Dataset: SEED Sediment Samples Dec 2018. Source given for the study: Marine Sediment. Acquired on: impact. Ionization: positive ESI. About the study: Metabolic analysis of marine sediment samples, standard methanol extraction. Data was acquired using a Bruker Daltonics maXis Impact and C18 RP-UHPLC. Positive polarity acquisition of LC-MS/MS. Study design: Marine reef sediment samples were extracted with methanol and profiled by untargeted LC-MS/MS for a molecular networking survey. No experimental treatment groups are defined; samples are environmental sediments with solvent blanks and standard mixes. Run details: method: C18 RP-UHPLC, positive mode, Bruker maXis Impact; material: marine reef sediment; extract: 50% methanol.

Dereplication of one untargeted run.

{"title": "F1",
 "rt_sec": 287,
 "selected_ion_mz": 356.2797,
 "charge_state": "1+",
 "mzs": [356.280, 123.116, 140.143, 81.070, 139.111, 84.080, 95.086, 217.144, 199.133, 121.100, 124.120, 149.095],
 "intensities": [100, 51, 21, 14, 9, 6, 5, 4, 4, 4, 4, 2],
 "assignment": ["C20H38NO4+ (precursor)", "C9H15+", "C9H18N+", "C6H9+", "C9H15O+", "C5H10N+", "C7H11+", "", "C11H19O3+", "C9H13+", "", "C10H13O+"]}
Assignment: C20H38NO4+; most likely C20H37NO4 as [M+H]+. No structure assigned. Class: Fatty Acyls.
Structure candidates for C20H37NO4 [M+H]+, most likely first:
COC(=O)CCCCCCCCC(=O)OC1CC(C)(C)NC(C)(C)C1 (in silico) (0.20)
other (0.80)

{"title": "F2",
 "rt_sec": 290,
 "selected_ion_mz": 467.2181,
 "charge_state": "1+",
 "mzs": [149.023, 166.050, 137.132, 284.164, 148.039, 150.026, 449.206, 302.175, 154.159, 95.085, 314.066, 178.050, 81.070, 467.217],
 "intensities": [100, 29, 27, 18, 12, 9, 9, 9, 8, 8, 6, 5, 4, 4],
 "assignment": ["C8H5O3+", "C8H8NO3+", "C10H17+", "C18H22NO2+", "C8H6NO2+", "", "C26H29N2O5+", "C18H24NO3+", "C10H20N+", "C7H11+", "C16H12NO6+", "C9H8NO3+", "C6H9+", "C26H31N2O6+ (precursor)"]}
Assignment: C26H31N2O6+; most likely C26H30N2O6 as [M+H]+. No structure assigned.

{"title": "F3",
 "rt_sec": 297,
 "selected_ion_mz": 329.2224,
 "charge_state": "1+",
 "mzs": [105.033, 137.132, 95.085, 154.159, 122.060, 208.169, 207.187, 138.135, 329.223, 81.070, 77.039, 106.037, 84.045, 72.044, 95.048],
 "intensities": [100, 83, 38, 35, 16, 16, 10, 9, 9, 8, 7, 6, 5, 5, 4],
 "assignment": ["C7H5O+", "C10H17+", "C7H11+", "C10H20N+", "C7H8NO+", "C13H22NO+", "", "", "C20H29N2O2+ (precursor)", "C6H9+", "C6H5+", "", "C4H6NO+", "C3H6NO+", "C6H7O+"]}
Assignment: C20H29N2O2+; most likely C20H28N2O2 as [M+H]+. No structure assigned. Class: Benzene and substituted derivatives.
Structure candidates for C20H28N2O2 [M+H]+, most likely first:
C=CC(=O)NC1CC(C)(C)CC(C)(CNC(=O)c2ccccc2)C1 (in silico) (0.17)
other (0.83)

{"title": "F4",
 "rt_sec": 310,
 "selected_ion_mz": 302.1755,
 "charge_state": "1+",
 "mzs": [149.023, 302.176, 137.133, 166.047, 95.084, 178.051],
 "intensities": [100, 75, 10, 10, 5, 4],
 "assignment": ["C8H5O3+", "C18H24NO3+ (precursor)", "C10H17+", "", "", ""]}
Assignment: Ion formula C18H24NO3+; adduct and structure open.

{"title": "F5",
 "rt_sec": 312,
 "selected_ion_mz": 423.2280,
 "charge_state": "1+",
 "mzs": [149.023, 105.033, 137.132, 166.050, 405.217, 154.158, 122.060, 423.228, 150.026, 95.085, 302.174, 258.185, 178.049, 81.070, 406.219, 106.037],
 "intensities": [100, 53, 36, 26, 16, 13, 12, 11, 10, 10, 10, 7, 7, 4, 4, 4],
 "assignment": ["C8H5O3+", "C7H5O+", "C10H17+", "C8H8NO3+", "C25H29N2O3+", "C10H20N+", "C7H8NO+", "C25H31N2O4+ (precursor)", "", "C7H11+", "C18H24NO3+", "C17H24NO+", "C9H8NO3+", "C6H9+", "", ""]}
Assignment: C25H31N2O4+; most likely C25H30N2O4 as [M+H]+. No structure assigned. Class: Benzene and substituted derivatives.

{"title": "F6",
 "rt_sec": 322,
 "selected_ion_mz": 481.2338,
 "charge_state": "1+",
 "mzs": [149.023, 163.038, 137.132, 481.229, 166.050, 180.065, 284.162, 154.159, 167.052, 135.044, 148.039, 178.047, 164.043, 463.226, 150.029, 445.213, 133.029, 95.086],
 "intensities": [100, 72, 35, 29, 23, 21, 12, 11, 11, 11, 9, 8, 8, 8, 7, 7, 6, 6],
 "assignment": ["C8H5O3+", "C9H7O3+", "C10H17+", "C27H33N2O6+ (precursor)", "C8H8NO3+", "C9H10NO3+", "C15H24O5+•", "C10H20N+", "", "C8H7O2+", "C8H6NO2+", "", "", "", "", "C27H29N2O4+", "C8H5O2+", "C7H11+"]}
Assignment: C27H33N2O6+; most likely C27H32N2O6 as [M+H]+. No structure assigned. Class: Benzene and substituted derivatives.

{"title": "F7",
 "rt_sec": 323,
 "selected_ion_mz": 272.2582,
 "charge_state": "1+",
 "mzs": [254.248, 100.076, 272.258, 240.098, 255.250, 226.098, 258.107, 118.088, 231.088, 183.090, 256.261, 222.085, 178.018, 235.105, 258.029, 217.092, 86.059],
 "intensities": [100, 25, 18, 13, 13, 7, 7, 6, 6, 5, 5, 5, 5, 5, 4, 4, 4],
 "assignment": ["C16H32NO+", "", "C16H34NO2+ (precursor)", "", "", "", "", "", "", "", "", "", "", "", "", "", ""]}
Assignment: Ion formula C16H34NO2+; adduct and structure open.

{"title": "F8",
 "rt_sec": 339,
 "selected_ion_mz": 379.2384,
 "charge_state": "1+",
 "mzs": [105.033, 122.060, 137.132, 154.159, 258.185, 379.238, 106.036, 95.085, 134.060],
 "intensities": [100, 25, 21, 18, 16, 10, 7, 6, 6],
 "assignment": ["C7H5O+", "C7H8NO+", "C10H17+", "C10H20N+", "C17H24NO+", "C24H31N2O2+ (precursor)", "", "C7H11+", "C8H8NO+"]}
Assignment: Ion formula C24H31N2O2+; adduct and structure open. Class: Benzene and substituted derivatives.

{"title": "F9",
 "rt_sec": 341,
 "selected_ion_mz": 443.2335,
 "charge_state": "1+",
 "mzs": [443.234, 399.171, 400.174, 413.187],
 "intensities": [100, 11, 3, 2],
 "assignment": ["C28H31N2O3+ (precursor)", "C25H23N2O3+", "", "C26H25N2O3+"]}
Assignment: Ion formula C28H31N2O3+; adduct and structure open. Class: Benzopyrans.

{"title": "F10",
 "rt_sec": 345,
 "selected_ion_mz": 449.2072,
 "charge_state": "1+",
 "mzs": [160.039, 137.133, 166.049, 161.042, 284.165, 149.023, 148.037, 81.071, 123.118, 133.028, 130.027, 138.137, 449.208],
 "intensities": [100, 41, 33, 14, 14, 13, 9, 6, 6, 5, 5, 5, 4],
 "assignment": ["C9H6NO2+", "C10H17+", "C8H8NO3+", "", "", "C8H5O3+", "", "", "", "C8H5O2+", "", "", "C26H29N2O5+ (precursor)"]}
Assignment: C26H29N2O5+; most likely C26H28N2O5 as [M+H]+. No structure assigned.

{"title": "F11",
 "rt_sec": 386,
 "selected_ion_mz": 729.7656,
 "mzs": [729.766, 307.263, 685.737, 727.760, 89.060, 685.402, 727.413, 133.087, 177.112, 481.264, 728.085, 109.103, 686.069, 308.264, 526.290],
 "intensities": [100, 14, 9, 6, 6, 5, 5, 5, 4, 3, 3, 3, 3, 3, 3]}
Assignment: No confident match or formula.

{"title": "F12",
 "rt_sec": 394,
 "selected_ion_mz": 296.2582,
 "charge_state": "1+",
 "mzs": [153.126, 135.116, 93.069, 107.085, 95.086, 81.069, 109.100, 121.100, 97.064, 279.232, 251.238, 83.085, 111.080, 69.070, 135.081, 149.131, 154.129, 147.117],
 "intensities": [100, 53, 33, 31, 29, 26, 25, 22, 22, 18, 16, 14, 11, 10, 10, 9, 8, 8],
 "assignment": ["C10H17O+", "", "C7H9+", "C8H11+", "C7H11+", "C6H9+", "", "C9H13+", "C6H9O+", "C18H31O2+", "", "C6H11+", "C7H11O+", "C5H9+", "C9H11O+", "", "", "C11H15+"]}
Assignment: Ion formula C18H34NO2+; adduct and structure open.

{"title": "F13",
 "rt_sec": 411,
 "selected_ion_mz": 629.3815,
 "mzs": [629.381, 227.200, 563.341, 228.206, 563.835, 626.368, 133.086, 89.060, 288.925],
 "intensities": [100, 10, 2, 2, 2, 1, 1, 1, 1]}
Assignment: Not annotated.

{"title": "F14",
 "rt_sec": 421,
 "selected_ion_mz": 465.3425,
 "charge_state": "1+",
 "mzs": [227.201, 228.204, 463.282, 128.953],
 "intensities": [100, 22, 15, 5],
 "assignment": ["C14H27O2+", "", "", ""]}
Assignment: C24H49O8+; most likely C24H48O8 as [M+H]+. No structure assigned. Class: Fatty Acyls.
Structure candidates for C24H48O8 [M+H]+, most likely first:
CCCCCCCCCCCC(=O)OCCOCCOCCOCCOCCOCCO (0.48)
other (0.52)

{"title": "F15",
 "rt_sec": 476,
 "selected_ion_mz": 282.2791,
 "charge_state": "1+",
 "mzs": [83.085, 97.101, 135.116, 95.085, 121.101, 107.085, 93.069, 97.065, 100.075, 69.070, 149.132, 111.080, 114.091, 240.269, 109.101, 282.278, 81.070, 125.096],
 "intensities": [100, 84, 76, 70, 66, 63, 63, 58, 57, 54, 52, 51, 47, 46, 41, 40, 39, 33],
 "assignment": ["C6H11+", "C7H13+", "C10H15+", "C7H11+", "C9H13+", "C8H11+", "C7H9+", "C6H9O+", "C5H10NO+", "C5H9+", "C11H17+", "C7H11O+", "C6H12NO+", "C16H34N+", "C8H13+", "C18H36NO+ (precursor)", "C6H9+", "C8H13O+"]}
Assignment: Ion formula C18H36NO+; adduct and structure open. Class: Fatty Acyls.

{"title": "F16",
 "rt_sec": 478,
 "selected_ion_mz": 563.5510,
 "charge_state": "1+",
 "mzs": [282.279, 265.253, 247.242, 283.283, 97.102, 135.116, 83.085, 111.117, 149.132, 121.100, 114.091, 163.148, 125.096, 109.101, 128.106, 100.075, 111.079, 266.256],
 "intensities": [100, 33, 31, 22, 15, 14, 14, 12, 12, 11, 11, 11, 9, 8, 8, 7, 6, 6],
 "assignment": ["C18H36NO+", "C18H33O+", "C18H31+", "", "C7H13+", "C10H15+", "C6H11+", "C8H15+", "C11H17+", "C9H13+", "C6H12NO+", "C12H19+", "C8H13O+", "C8H13+", "C7H14NO+", "C5H10NO+", "", ""]}
Assignment: Ion formula C36H71N2O2+; adduct and structure open. Class: Fatty Acyls.

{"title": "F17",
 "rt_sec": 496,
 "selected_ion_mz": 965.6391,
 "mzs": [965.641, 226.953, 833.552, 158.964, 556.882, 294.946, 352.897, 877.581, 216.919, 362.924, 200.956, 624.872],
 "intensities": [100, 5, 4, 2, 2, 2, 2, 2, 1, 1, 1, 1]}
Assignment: Unassigned.

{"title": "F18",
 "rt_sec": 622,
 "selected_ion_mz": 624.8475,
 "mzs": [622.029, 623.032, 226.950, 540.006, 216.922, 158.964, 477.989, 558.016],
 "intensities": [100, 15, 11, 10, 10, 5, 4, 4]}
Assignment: No confident match or formula.

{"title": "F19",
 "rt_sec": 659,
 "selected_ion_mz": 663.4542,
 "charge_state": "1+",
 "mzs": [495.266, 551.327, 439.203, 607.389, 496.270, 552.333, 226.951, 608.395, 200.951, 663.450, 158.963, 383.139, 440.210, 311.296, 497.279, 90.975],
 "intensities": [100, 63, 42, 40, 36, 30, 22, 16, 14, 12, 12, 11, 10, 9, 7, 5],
 "assignment": ["C30H40O4P+", "C34H48O4P+", "C26H32O4P+", "C38H56O4P+", "", "", "", "", "", "C42H64O4P+ (precursor)", "", "C22H24O4P+", "C26H33O4P+•", "", "C30H42O4P+", ""]}
Assignment: Tris(2,4-di-tert-butylphenyl)phosphate, C42H63O4P, [M+H]+, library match (level 2). SMILES c1c(C(C)(C)C)ccc(OP(=O)(Oc2ccc(C(C)(C)C)cc2C(C)(C)C)Oc2ccc(C(C)(C)C)cc2C(C)(C)C)c1C(C)(C)C. Belongs to Organic acids and derivatives / Organic phosphoric acids and derivatives.

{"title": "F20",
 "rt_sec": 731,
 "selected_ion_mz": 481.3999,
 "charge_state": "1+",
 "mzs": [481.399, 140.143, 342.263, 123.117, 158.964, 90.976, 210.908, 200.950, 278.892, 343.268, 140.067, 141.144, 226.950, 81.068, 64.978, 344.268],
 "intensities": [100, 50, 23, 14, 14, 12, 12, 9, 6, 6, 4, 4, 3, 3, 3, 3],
 "assignment": ["C28H53N2O4+ (precursor)", "C9H18N+", "C19H36NO4+", "C9H15+", "", "", "", "", "", "", "", "", "", "", "", ""]}
Assignment: C28H53N2O4+; most likely C28H52N2O4 as [M+H]+. No structure assigned. Class: Fatty Acyls.
Structure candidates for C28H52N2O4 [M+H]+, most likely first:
Bis(2,2,6,6-tetramethyl-4-piperidyl)sebacate, CC1(C)CC(OC(=O)CCCCCCCCC(=O)OC2CC(C)(C)NC(C)(C)C2)CC(C)(C)N1 (0.24)
CCCCCCCC(C(=O)OC1CC(C)(C)NC(C)(C)C1)C(=O)OC1CC(C)(C)NC(C)(C)C1 (0.06)
bis(2,2,6,6-tetramethylpiperidin-3-yl) decanedioate, CC1(C)CCC(OC(=O)CCCCCCCCC(=O)OC2CCC(C)(C)NC2(C)C)C(C)(C)N1 (0.05)
bis(2,2,4,6-tetramethylpiperidin-4-yl) decanedioate, CC1CC(C)(OC(=O)CCCCCCCCC(=O)OC2(C)CC(C)NC(C)(C)C2)CC(C)(C)N1 (0.05)
CC1(C)CC(OC(=O)C(CCCCCCCC(=O)O)C2CC(C)(C)NC(C)(C)C2)CC(C)(C)N1 (0.04)
other (0.56)
